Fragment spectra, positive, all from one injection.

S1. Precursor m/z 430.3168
85.0289;43 C4H5O2+
97.1010;2 C7H13+
107.0849;4 C8H11+
109.1015;3 C8H13+
111.0803;3 C7H11O+
121.1014;4 C9H13+
123.1168;3 C9H15+
133.1000;4 C10H13+
135.1163;6 C10H15+
139.1115;4 C9H15O+
144.1018;9 C7H14NO2+
149.1321;4 C11H17+
153.1277;2 C10H17O+
163.1497;3
167.1441;3 C11H19O+
205.1949;9 C15H25+
215.1795;3 C16H23+
223.2064;9 C15H27O+
251.2016;4 C16H27O2+ (C7H17NO4 lost)
269.2104;15 C16H29O3+ (C7H15NO3 lost)
270.2136;3
287.2220;27 C16H31O4+ (C7H13NO2 lost)
288.2249;5
325.2383;15 C19H33O4+ (C4H11NO2 lost)
326.2409;3
353.2329;8 C20H33O5+ (C3H11NO lost)
389.2686;3
430.3165;100 precursor
What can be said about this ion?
Fragments are those of a acylcarnitine. Mass fits CAR 16:1;O2, C23H43NO6, as [M+H]+. The places of the oxygens and of any double bond are not determined. tR 5.3 min.

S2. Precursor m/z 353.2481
143.0855;100 C11H11+
145.1011;81 C11H13+
157.1010;71 C12H13+ (C12H20O2 lost)
159.1165;23 C12H15+ (C12H18O2 lost)
169.1017;46 C13H13+ (C11H20O2 lost)
170.1092;28 C13H14+•
171.1163;35 C13H15+ (C11H18O2 lost)
183.1169;56 C14H15+ (C10H18O2 lost)
185.1329;41 C14H17+ (C10H16O2 lost)
195.1164;19 C15H15+ (C9H18O2 lost)
196.1248;27 C15H16+•
197.1316;33 C15H17+ (C9H16O2 lost)
199.1483;29 C15H19+ (C9H14O2 lost)
209.1328;57 C16H17+ (C8H16O2 lost)
210.1402;21 C16H18+•
211.1467;20 C16H19+ (C8H14O2 lost)
225.1632;61 C17H21+ (C7H12O2 lost)
227.1434;50 C16H19O+ (C8H14O lost)
235.1483;93 C18H19+ (C6H14O2 lost)
245.1536;53 C16H21O2+ (C8H12 lost)
249.1625;20 C19H21+ (C5H12O2 lost)
253.1583;57 C18H21O+ (C6H12O lost)
271.1688;52 C18H23O2+ (C6H10 lost)
285.1862;30 C19H25O2+ (C5H8 lost)
297.1846;67 C20H25O2+ (C4H8 lost)
317.2258;49 C24H29+ (2 H2O lost)
335.2361;37 C24H31O+ (H2O lost)
353.2468;48 precursor
What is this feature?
The ion is C24H33O2+. Likely class: Steroids and steroid derivatives. May be an in-source fragment. (p = 1.00). tR 5.0 min.

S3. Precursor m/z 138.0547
78.0344;48 C5H4N+ (C2H4O2 lost)
79.0411;17 C5H5N+•
80.0495;6 C5H6N+ (C2H2O2 lost)
96.0454;11 C5H6NO+ (C2H2O lost)
108.0432;11 C6H6NO+ (CH2O lost)
109.0523;4
111.0345;9
124.0401;12 C6H6NO2+ (CH2 lost)
138.0551;100 precursor
Best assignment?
The ion is C7H8NO2+. (p = 1.00). tR 1.6 min.

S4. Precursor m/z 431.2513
70.0652;21 C4H8N+
72.0812;21 C4H10N+
84.0450;12 C4H6NO+
84.0810;12 C5H10N+
86.0966;70 C5H12N+
102.0550;12 C4H8NO2+
110.0723;11
120.0810;18 C8H10N+
129.1019;22 C6H13N2O+
130.0858;16 C6H12NO2+
132.1019;45 C6H14NO2+
143.1174;100 C7H15N2O+
147.1124;14 C6H15N2O2+
171.1124;40 C8H15N2O2+
173.1275;35 C8H17N2O2+
185.1647;25 C10H21N2O+
197.1272;53 C10H17N2O2+
199.1082;28 C9H15N2O3+
200.1405;13
201.1234;25 C9H17N2O3+
204.1352;15
215.1398;17 C10H19N2O3+
227.1022;34 C10H15N2O4+
229.1198;12 C13H15N3O+•
229.1543;43 C11H21N2O3+
243.1354;63 C11H19N2O4+ (C8H16N2O3 lost)
244.1375;13
318.1775;13
Annotation?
Ion C19H35N4O7+, likely [M+H]+ of C19H34N4O7; structure open. (p = 0.92). tR 3.1 min.

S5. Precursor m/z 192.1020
77.0386;3
79.0551;5 C6H7+ (C5H7NO2 lost)
91.0546;10 C7H7+ (C4H7NO2 lost)
92.0597;2
93.0563;3
103.0535;14 C8H7+ (C3H7NO2 lost)
104.0505;6 C7H6N+ (C4H8O2 lost)
105.0445;2
105.0701;31 C8H9+ (C3H5NO2 lost)
106.0687;2
107.0487;8 C7H7O+ (C4H7NO lost)
115.0546;33 C9H7+ (C2H7NO2 lost)
116.0567;6
117.0564;57 C8H7N+•
118.0611;6
130.0651;100 C9H8N+ (C2H6O2 lost)
131.0707;24
132.0799;24 C9H10N+ (C2H4O2 lost)
135.0436;10 C8H7O2+ (C3H7N lost)
136.0866;2
143.0601;2
150.0910;29 C9H12NO+ (C2H2O lost)
151.0942;4
160.0758;2
172.9557;3
178.0897;2
Which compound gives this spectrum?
The ion is C11H14NO2+. (p = 1.00). tR 4.5 min.

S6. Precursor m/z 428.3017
81.0704;4 C6H9+
85.0289;53 C4H5O2+
93.0698;5 C7H9+
95.0852;6 C7H11+
107.0857;7 C8H11+
119.0845;7 C9H11+
121.1010;20 C9H13+
125.0968;5 C8H13O+
131.0858;5 C10H11+
133.1010;15 C10H13+
135.1171;10 C10H15+
137.0969;13 C9H13O+
144.1017;16 C7H14NO2+
145.1016;4 C11H13+
147.1166;11 C11H15+
149.0955;7 C10H13O+
149.1317;4 C11H17+
151.1113;8 C10H15O+
153.0915;5 C9H13O2+
203.1795;9 C15H23+
213.1628;13 C16H21+
221.1900;5 C15H25O+
231.1744;12 C16H23O+ (C7H19NO5 lost)
249.1847;39 C16H25O2+ (C7H17NO4 lost)
250.1909;8
333.2062;9 C20H29O4+ (C3H13NO2 lost)
351.2166;9 C20H31O5+ (C3H11NO lost)
428.3011;100 precursor
Identity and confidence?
acylcarnitine; CAR 16:2;O2; C23H41NO6; [M+H]+. Only the carbons, unsaturation and extra oxygens of the chain are known. tR 5.1 min.

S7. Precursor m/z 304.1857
74.0599;9 C3H8NO+
84.0441;6 C4H6NO+
84.0804;11 C5H10N+
86.0971;9 C5H12N+
100.0762;100 C5H10NO+
101.0777;10
109.0637;6 C7H9O+ (C6H17N3O4 lost)
112.1104;7
125.0600;8 C7H9O2+ (C6H17N3O3 lost)
128.0695;9 C6H10NO2+ (C7H16N2O3 lost)
132.1001;22
137.1064;10 C8H13N2+ (C5H13NO5 lost)
142.0650;6 C10H8N+ (C3H18N2O5 lost)
143.0675;8
145.0974;26 C6H13N2O2+ (C7H13NO3 lost)
146.0809;33 C6H12NO3+ (C7H14N2O2 lost)
151.0060;5
158.1158;7
173.0909;8 C7H13N2O3+ (C6H13NO2 lost)
194.9947;7
245.1294;6
259.1656;7 C12H23N2O4+ (CH3NO lost)
264.2031;10
266.1871;7
Which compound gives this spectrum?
Ion C13H26N3O5+, likely [M+H]+ of C13H25N3O5; structure open. (p = 0.98). tR 1.6 min.

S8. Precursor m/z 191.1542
107.0500;1
109.0760;1 C6H9N2+ (C6H10 lost)
110.0712;1
116.0506;1
121.0731;1
134.0619;1
135.0421;1
135.0915;1 C8H11N2+ (C4H8 lost)
137.1064;1
148.0988;1
149.1068;17 C9H13N2+ (C3H6 lost)
150.1130;6
151.1196;1
161.1077;1 C10H13N2+ (C2H6 lost)
163.1217;3 C10H15N2+ (C2H4 lost)
176.1301;1
191.1540;100 precursor
Annotation?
The ion is C12H19N2+. (p = 0.99). tR 2.7 min.

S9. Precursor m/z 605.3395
86.0964;16 C5H12N+
116.0708;33 C5H10NO2+
187.1439;22 C9H19N2O2+
200.0939;18 C12H12N2O+•
215.1382;25 C10H19N2O3+
218.1019;35 C9H16NO5+
229.1549;64 C11H21N2O3+
236.1123;23 C9H18NO6+
249.1236;18 C13H17N2O3+
251.1394;28 C13H19N2O3+
265.1546;47 C14H21N2O3+
269.1493;28 C13H21N2O4+
279.1346;53 C14H19N2O4+
293.1493;55 C15H21N2O4+
295.1659;85 C15H23N2O4+
297.1435;34 C14H21N2O5+
313.1769;100
323.1607;95 C16H23N2O5+
331.1870;80 C15H27N2O6+
341.1717;72 C16H25N2O6+
342.1744;18
359.1823;53 C16H27N2O7+
392.2174;21
406.2341;57 C23H34O6+•
436.2441;44
454.2550;27 C22H36N3O7+ (C5H13NO4 lost)
472.2676;18
551.3071;17 C27H43N4O8+ (3 H2O lost)
What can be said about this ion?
Ion C27H49N4O11+, likely [M+H]+ of C27H48N4O11; structure open. Likely class: Carboxylic acids and derivatives. (p = 0.91). tR 3.3 min.

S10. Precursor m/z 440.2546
86.0595;11 C4H8NO+
86.0967;40 C5H12N+
107.0494;20 C7H7O+
110.0707;14 C5H8N3+
116.0708;15 C5H10NO2+
120.0804;52 C8H10N+
121.0842;10
129.1022;9 C6H13N2O+
130.0850;11 C6H12NO2+
132.0653;31 C5H10NO3+
136.0754;10 C8H10NO+
147.0443;84 C9H7O2+
148.0490;12
187.1436;88 C9H19N2O2+
204.1030;12 C12H14NO2+
206.1174;100 C12H16NO2+
207.1212;19
215.1406;25 C13H17N3+•
223.1431;9 C12H19N2O2+
245.1516;14
251.0717;13 C16H11O3+ (C9H23N3O lost)
265.0847;13 C17H13O3+ (C8H21N3O lost)
277.1921;26 C16H25N2O2+ (C9H9NO2 lost)
294.2173;27 C16H28N3O2+ (C9H6O2 lost)
350.1396;22
425.2499;10
438.2397;19
440.2558;14 precursor
Annotation?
Ion C25H34N3O4+, likely [M+H]+ of C25H33N3O4; structure open. (p = 0.95). tR 3.4 min.
Candidates for C25H33N3O4 [M+H]+, with the chance of each: O=C(C=Cc1ccc(O)cc1)NCCCCNCCCNC(=O)CCc1ccc(O)cc1 (in silico), p=0.13; O=C1CC(c2ccc(O)cc2)NCCCN(C(=O)CCc2ccc(O)cc2)CCCCN1 (in silico), p=0.04; none of these, p=0.83

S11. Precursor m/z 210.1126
79.0545;3
80.0502;16 C5H6N+ (C6H10O3 lost)
91.0566;4
94.0638;2
95.0829;3
103.0551;6 C8H7+ (C3H9NO3 lost)
104.0495;4 C7H6N+ (C4H10O3 lost)
105.0697;18 C8H9+ (C3H7NO3 lost)
108.0440;41 C6H6NO+ (C5H10O2 lost)
108.0817;2
109.0469;3
115.0547;11 C9H7+ (C2H9NO3 lost)
117.0568;34 C8H7N+•
118.0628;3
122.0954;3
123.0812;7 C8H11O+ (C3H5NO2 lost)
130.0652;5 C9H8N+ (C2H8O3 lost)
131.0710;6 C6H11O3+ (C5H5N lost)
132.0804;11 C9H10N+ (C2H6O3 lost)
133.0660;2
148.0750;5 C9H10NO+ (C2H6O2 lost)
150.0909;57 C9H12NO+ (C2H4O2 lost)
151.0950;3
168.1019;100 C9H14NO2+ (C2H2O lost)
169.1038;6
178.0852;4 C10H12NO2+ (CH4O lost)
196.1002;6
210.1114;3 precursor
Annotation?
Ion C11H16NO3+, likely [M+H]+ of C11H15NO3; structure open. Likely class: Pyridines and derivatives. (p = 0.94). tR 3.3 min.
Candidates for C11H15NO3 [M+H]+, with the chance of each: methyl 5-[(3S)-3-hydroxybutyl]pyridine-2-carboxylate, COC(=O)c1ccc(CCC(C)O)cn1, p=0.50; none of these, p=0.50

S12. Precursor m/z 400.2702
85.0288;55 C4H5O2+
93.0699;8 C7H9+
95.0855;5 C7H11+
97.0644;4 C6H9O+
107.0860;6 C8H11+
109.1021;6 C8H13+
111.0810;4 C7H11O+
119.0856;20 C9H11+
121.1003;5 C9H13+
123.0800;10 C8H11O+
129.0716;5
133.1009;7 C10H13+
137.0960;22 C9H13O+
143.0854;6 C11H11+
144.1014;19 C7H14NO2+
161.1332;9 C12H17+
175.1479;29 C13H19+
185.1327;30 C14H17+
186.1364;5
193.1587;9 C13H21O+
203.1427;39 C14H19O+ (C7H19NO5 lost)
204.1471;6
221.1544;55 C14H21O2+ (C7H17NO4 lost)
222.1575;8
228.0480;12
305.1751;4 C18H25O4+ (C3H13NO2 lost)
323.1849;9 C18H27O5+ (C3H11NO lost)
400.2698;100 precursor
Which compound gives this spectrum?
Level 3: CAR 14:2;O2 | C21H37NO6 | [M+H]+. The places of the oxygens and of any double bond are not determined. tR 4.6 min.

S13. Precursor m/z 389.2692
105.0703;15 C8H9+
107.0854;15 C8H11+
109.1018;16 C8H13+
119.0855;18 C9H11+
123.0787;20
131.0861;15 C10H11+
133.1017;18 C10H13+
145.0998;26 C11H13+
147.1169;26 C11H15+
159.1162;37 C12H15+
161.1333;25 C12H17+
173.1318;14 C13H17+
185.1320;23 C14H17+
193.1224;28 C12H17O2+ (C12H20O2 lost)
197.1300;14
199.1478;28 C15H19+ (C9H18O4 lost)
213.1642;17 C16H21+ (C8H16O4 lost)
227.1440;16 C16H19O+ (C8H18O3 lost)
232.1710;18
245.1529;15 C16H21O2+ (C8H16O2 lost)
247.1697;14 C16H23O2+ (C8H14O2 lost)
253.1937;14
309.2567;16
353.2483;44 C24H33O2+ (2 H2O lost)
354.2476;15
355.2633;100
371.2587;19 C24H35O3+ (H2O lost)
373.2758;14
Annotation?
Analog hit: 3a,4b,7a-trihydroxy-5b-cholanoic acid | CC(CCC(=O)O)C1CCC2C3C(O)CC4C(O)C(O)CCC4(C)C3CCC12C | [M+H-H2O]+ | delta -2.0157 | -H2. That gives C24H37O4+. The formula is firmer than the structure. tR 4.8 min.

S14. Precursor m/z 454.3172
85.0283;31 C4H5O2+
95.0856;10 C7H11+
107.0852;10 C8H11+
119.0881;9
121.1022;11 C9H13+
123.0424;8
123.0789;10
133.1001;10 C10H13+
135.1172;12 C10H15+
144.1030;14
145.1044;17
147.1165;13 C11H15+
149.0968;14 C10H13O+
159.1167;15 C12H15+
161.1324;8 C12H17+
163.1093;7
173.1339;11
195.1392;8
209.0802;8 C11H13O4+
221.1155;8 C13H17O3+
257.1918;7
275.1994;32 C18H27O2+ (C7H17NO4 lost)
276.2031;6
355.2636;31 C24H35O2+ (CH9NO4 lost)
359.2199;8 C22H31O4+ (C3H13NO2 lost)
377.2347;11
429.2377;6
454.3165;100 precursor
What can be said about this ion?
CAR 18:3;O2, C25H43NO6, [M+H]+; acylcarnitine by its class-specific fragments. tR 5.3 min.

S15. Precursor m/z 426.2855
81.0722;11
85.0284;58 C4H5O2+
95.0850;17 C7H11+
105.0711;11
109.1017;14 C8H13+
119.0843;16 C9H11+
121.0642;9 C8H9O+
121.1005;18 C9H13+
131.0862;14 C10H11+
133.1006;14 C10H13+
135.0794;11 C9H11O+
135.1163;9 C10H15+
137.0950;11 C9H13O+
144.1014;24 C7H14NO2+
145.0280;10 C9H5O2+
145.1015;15 C11H13+
147.0455;10
149.0961;12 C10H13O+
159.1176;10 C12H15+
163.1115;17 C11H15O+
177.0563;10 C13H7N+•
211.1500;13
229.1582;12 C16H21O+ (C7H19NO5 lost)
247.1698;25 C16H23O2+ (C7H17NO4 lost)
308.0654;9
349.1996;12 C20H29O5+ (C3H11NO lost)
424.2735;9
426.2848;100 precursor
Annotation?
Lipid: CAR 16:3;O2 (C23H39NO6, [M+H]+). tR 4.9 min.

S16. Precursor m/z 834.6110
245.1521;1
319.2461;2
337.2519;4 C24H33O+
338.2553;1
355.2638;100 C24H35O2+
356.2676;26
357.2714;3
373.2738;95 C24H37O3+
374.2777;26
375.2808;3
391.2845;10 C24H39O4+
392.2864;3
425.2116;1
426.3215;28 C24H44NO5+
427.3252;7
428.3317;1
431.2773;44 C26H39O5+
432.2817;5
449.2917;2
817.5845;3
818.5862;1
Best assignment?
The ion is C48H84NO10+. Likely class: Steroids and steroid derivatives. (p = 0.97). tR 5.3 min.

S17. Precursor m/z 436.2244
72.0809;10 C4H10N+
86.0958;27 C5H12N+
110.0716;22 C5H8N3+
120.0802;33 C8H10N+
136.0764;17 C8H10NO+
145.0266;26
146.0343;10 C7H4N3O+
147.0444;26 C9H7O2+
173.1295;10 C8H17N2O2+
175.1183;14
204.1023;27 C12H14NO2+
229.1544;11 C11H21N2O3+
263.0727;24
265.0866;21 C17H13O3+ (C8H17N3O lost)
290.0830;15 C18H12NO3+ (C7H18N2O lost)
291.0646;49 C18H11O4+ (C7H19N3 lost)
292.0683;20
292.1996;11
293.0817;12 C18H13O4+ (C7H17N3 lost)
320.1282;17 C20H18NO3+ (C5H12N2O lost)
323.0908;10 C17H13N3O4+•
347.1363;10 C21H19N2O3+ (C4H11NO lost)
348.1238;100 C21H18NO4+ (C4H12N2 lost)
349.1286;26
362.1370;12 C22H20NO4+ (C3H10N2 lost)
419.1976;41 C25H27N2O4+ (NH3 lost)
420.2044;9
436.2220;59 precursor
Which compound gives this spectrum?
Ion C25H30N3O4+, likely [M+H]+ of C25H29N3O4; structure open. (p = 0.90). tR 3.5 min.
Candidates for C25H29N3O4 [M+H]+, with the chance of each: Cadabicine, O=C1C=Cc2ccc(O)c(c2)Oc2ccc(cc2)C=CC(=O)NCCCNCCCCN1, p=0.28; O=C1C=Cc2ccc(cc2)Oc2cc(ccc2O)C=CC(=O)NCCCNCCCCN1 (in silico), p=0.08; none of these, p=0.64

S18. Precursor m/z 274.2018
77.0384;5 C6H5+ (C8H23NO4 lost)
84.0429;8
91.0543;11 C7H7+ (C7H21NO4 lost)
102.0549;36 C4H8NO2+ (C10H20O2 lost)
103.0538;8 C8H7+ (C6H21NO4 lost)
107.0523;6
107.0836;7
116.0709;100 C5H10NO2+ (C9H18O2 lost)
117.0741;6
119.0490;8 C8H7O+ (C6H21NO3 lost)
120.0839;6
121.0632;6
121.1030;6
123.0832;6
133.1010;7 C10H13+ (C4H15NO4 lost)
134.1052;6
144.0801;5 C10H10N+ (C4H18O4 lost)
147.0442;20
147.1165;5 C11H15+ (C3H13NO4 lost)
153.0181;59
154.0218;5
162.0787;6
214.1801;83 C12H24NO2+ (C2H4O2 lost)
215.1812;9
274.2038;30 precursor
What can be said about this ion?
Ion C14H28NO4+, likely [M+H]+ of C14H27NO4; structure open. Likely class: Carboxylic acids and derivatives. (p = 0.91). tR 3.6 min.
Candidates for C14H27NO4 [M+H]+, with the chance of each: 3-[2-carboxyethyl(octyl)amino]propanoic acid, CCCCCCCCN(CCC(=O)O)CCC(=O)O, p=0.36; 3-[2-carboxyethyl(2-ethylhexyl)amino]propanoic acid, CCCCC(CC)CN(CCC(=O)O)CCC(=O)O, p=0.18; none of these, p=0.46

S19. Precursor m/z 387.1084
91.0547;10 C7H7+
103.0534;10 C8H7+
105.0711;7
123.0429;7
130.0414;32 C9H6O+•
131.0489;57 C9H7O+
133.0641;7 C9H9O+
135.0449;8 C8H7O2+
145.0654;23 C10H9O+
147.0441;44 C9H7O2+
150.0679;12 C9H10O2+•
159.1171;8
161.0593;9 C10H9O2+
162.0675;100 C10H10O2+•
163.0394;16 C9H7O3+
163.0725;17
179.0346;26 C9H7O4+
207.0284;41 C10H7O5+ (C10H12O3 lost)
209.0429;15 C10H9O5+ (C10H10O3 lost)
221.0597;9 C15H9O2+ (C5H10O6 lost)
249.0523;10 C16H9O3+ (C4H10O5 lost)
250.0620;9
266.0594;9
277.0511;9 C17H9O4+ (C3H10O4 lost)
281.0814;9
309.0771;8 C18H13O5+ (C2H6O3 lost)
337.0706;70 C19H13O6+ (CH6O2 lost)
338.0762;15
Best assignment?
Formula C20H18O8, ion [M+H]+. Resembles Cleomiscosin A (COc1cc(C2Oc3c(OC)cc4ccc(=O)oc4c3OC2CO)ccc1O) but not peak for peak; possibly an isomer. Belongs to Lignans, neolignans and related compounds > Coumarinolignans. tR 4.3 min.

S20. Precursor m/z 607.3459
86.0970;15 C5H12N+
110.0716;11 C5H8N3+
116.0705;15 C5H10NO2+
120.0809;100 C8H10N+
121.0846;10
136.0754;17 C8H10NO+
143.1175;45 C7H15N2O+
155.1191;10
159.0763;16 C6H11N2O3+
171.1127;39 C8H15N2O2+
173.1275;10 C8H17N2O2+
177.1012;20 C10H13N2O+
202.1102;16 C12H14N2O+•
203.1143;10 C7H15N4O3+
205.0975;12 C11H13N2O2+
245.1669;11
263.1385;19 C14H19N2O3+
268.1280;11 C12H18N3O4+
273.1590;11 C16H21N2O2+
279.1709;47 C15H23N2O3+
299.1611;13
301.0694;10
306.1440;36 C15H20N3O4+
311.1730;22
329.1815;11 C14H25N4O5+
364.2079;12 C15H30N3O7+
377.1799;12
448.2549;18 C22H34N5O5+ (C7H13NO3 lost)
Best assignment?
Ion C29H47N6O8+, likely [M+H]+ of C29H46N6O8; structure open. (p = 0.95). tR 3.8 min.

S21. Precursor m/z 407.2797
119.0857;10 C9H11+
131.0856;10 C10H11+
145.1014;23 C11H13+
147.1169;19 C11H15+
157.1007;14 C12H13+
159.1163;20 C12H15+
161.1322;11 C12H17+
163.1125;10 C11H15O+
171.1174;14 C13H15+
183.1164;10 C14H15+
185.1326;11 C14H17+
197.1325;28 C15H17+
199.1486;22 C15H19+
211.1486;14 C16H19+ (C8H20O5 lost)
213.1639;46 C16H21+ (C8H18O5 lost)
225.1644;15
227.1436;13
231.1747;15 C16H23O+ (C8H16O4 lost)
243.1380;71
244.1400;13
245.1533;13 C16H21O2+ (C8H18O3 lost)
271.1690;15
307.2426;69 C23H31+ (CH8O5 lost)
308.2445;20
335.2378;34 C24H31O+ (H8O4 lost)
353.2480;100 C24H33O2+ (3 H2O lost)
354.2513;26
371.2586;20 C24H35O3+ (2 H2O lost)
Best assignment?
Putatively 3-alpha-7-beta-12-keto (C24H38O5, [M+H]+): C(CC(=O)O)C(C)C1CCC2C3C(O)CC4CC(O)CCC4(C)C3CC(=O)C12C No standard was run, so an isomer is possible. Class: Lipids and lipid-like molecules > Steroids and steroid derivatives. tR 5.0 min.

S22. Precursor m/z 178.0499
91.0554;4
104.0494;9 C7H6N+ (C2H2O3 lost)
108.0440;4
110.0600;6
128.0491;23
129.0296;4
129.0508;6
130.0654;9
132.0437;100 C8H6NO+ (CH2O2 lost)
133.0461;11
136.0387;6 C7H6NO2+ (C2H2O lost)
146.0590;21
147.0598;5
160.0378;16 C9H6NO2+ (H2O lost)
178.0490;75 precursor
Annotation?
Ion C9H8NO3+, likely [M+H]+ of C9H7NO3; structure open. (p = 0.99). tR 2.8 min.
Candidates for C9H7NO3 [M+H]+, with the chance of each: 4,8-dihydroxy-1H-quinolin-2-one, O=c1cc(O)c2cccc(O)c2[nH]1, p=0.12; 4,6-dihydroxy-1H-quinolin-2-one, O=c1cc(O)c2cc(O)ccc2[nH]1, p=0.05; none of these, p=0.83

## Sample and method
Species: Mus musculus
Instrument: maXis
Preparation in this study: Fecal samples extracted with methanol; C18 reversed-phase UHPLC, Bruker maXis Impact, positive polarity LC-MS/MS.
Run details: method: C18 RP-UHPLC, positive mode, maXis Impact; extract: methanol; material: feces
Dataset: SEED Mouse Fecal
